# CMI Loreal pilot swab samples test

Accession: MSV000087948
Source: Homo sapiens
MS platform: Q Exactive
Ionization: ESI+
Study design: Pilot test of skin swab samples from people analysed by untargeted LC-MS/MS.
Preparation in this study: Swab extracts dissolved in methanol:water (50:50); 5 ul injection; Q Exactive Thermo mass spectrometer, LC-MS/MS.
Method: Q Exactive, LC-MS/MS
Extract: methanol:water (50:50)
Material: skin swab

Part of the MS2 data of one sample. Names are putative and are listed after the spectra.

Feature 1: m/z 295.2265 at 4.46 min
strong (>30%): 69.070 [C5H9+] 81.070 [C6H9+] 90.977 93.070 [C7H9+] 95.086 [C7H11+] 107.086 [C8H11+] 109.101 [C8H13+] 121.101 [C9H13+] 123.081 [C8H11O+] 135.117 [C10H15+] 177.164 [C13H21+]
medium (5-30%): 67.055 [C5H7+] 125.096 [C8H13O+] 158.964
Feature 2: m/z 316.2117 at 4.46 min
strong (>30%): 60.045 123.081 [C8H11O+] 165.091 [C10H13O2+] 183.102 [C10H15O3+]
medium (5-30%): 71.086 [C5H11+] 81.070 [C6H9+] 93.070 [C7H9+] 95.085 [C7H11+] 99.044 [C5H7O2+] 99.080 [C6H11O+] 119.086 [C9H11+] 125.096 [C8H13O+] 141.091 [C8H13O2+] 147.081 [C10H11O+]
Feature 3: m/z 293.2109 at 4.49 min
strong (>30%): 57.070 [C4H9+] 67.055 [C5H7+] 81.070 [C6H9+] 90.977 93.070 [C7H9+] 95.049 [C6H7O+] 95.086 [C7H11+] 107.049 [C7H7O+] 107.086 [C8H11+] 121.101 [C9H13+] 149.096 [C10H13O+] 177.164 [C13H21+] 275.200 [C18H27O2+] 293.211 [C18H29O3+ (precursor)]
Feature 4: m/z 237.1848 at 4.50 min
strong (>30%): 105.034 [C7H5O+] 127.112 [C8H15O+] 133.101 [C10H13+] 151.112 [C10H15O+] 163.075
medium (5-30%): 59.050 [C3H7O+] 71.049 [C4H7O+] 81.070 [C6H9+] 107.085 [C8H11+] 109.065 [C7H9O+] 109.101 [C8H13+] 145.101 155.107 [C9H15O2+] 179.106 [C11H15O2+]
Feature 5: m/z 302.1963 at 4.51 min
strong (>30%): 81.070 [C6H9+] 141.091 [C8H13O2+] 151.075 [C9H11O2+] 169.086 [C9H13O3+] 267.195
medium (5-30%): 71.086 [C5H11+] 95.086 [C7H11+] 99.080 [C6H11O+] 107.086 [C8H11+] 109.065 [C7H9O+] 123.081 [C8H11O+] 125.096 [C8H13O+] 249.185 285.169 [C15H25O5+]

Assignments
1 (295.2265): The ion is C18H31O3+.
2 (316.2117): The ion is C16H30NO5+. (p = 1.00)
3 (293.2109): The ion is C18H29O3+. (p = 1.00)
4 (237.1848): Ion C15H25O2+, likely [M+H]+ of C15H24O2; structure open. (p = 0.96)
5 (302.1963): Ion C15H28NO5+, likely [M+NH4]+ of C15H24O5; structure open. (p = 0.92)
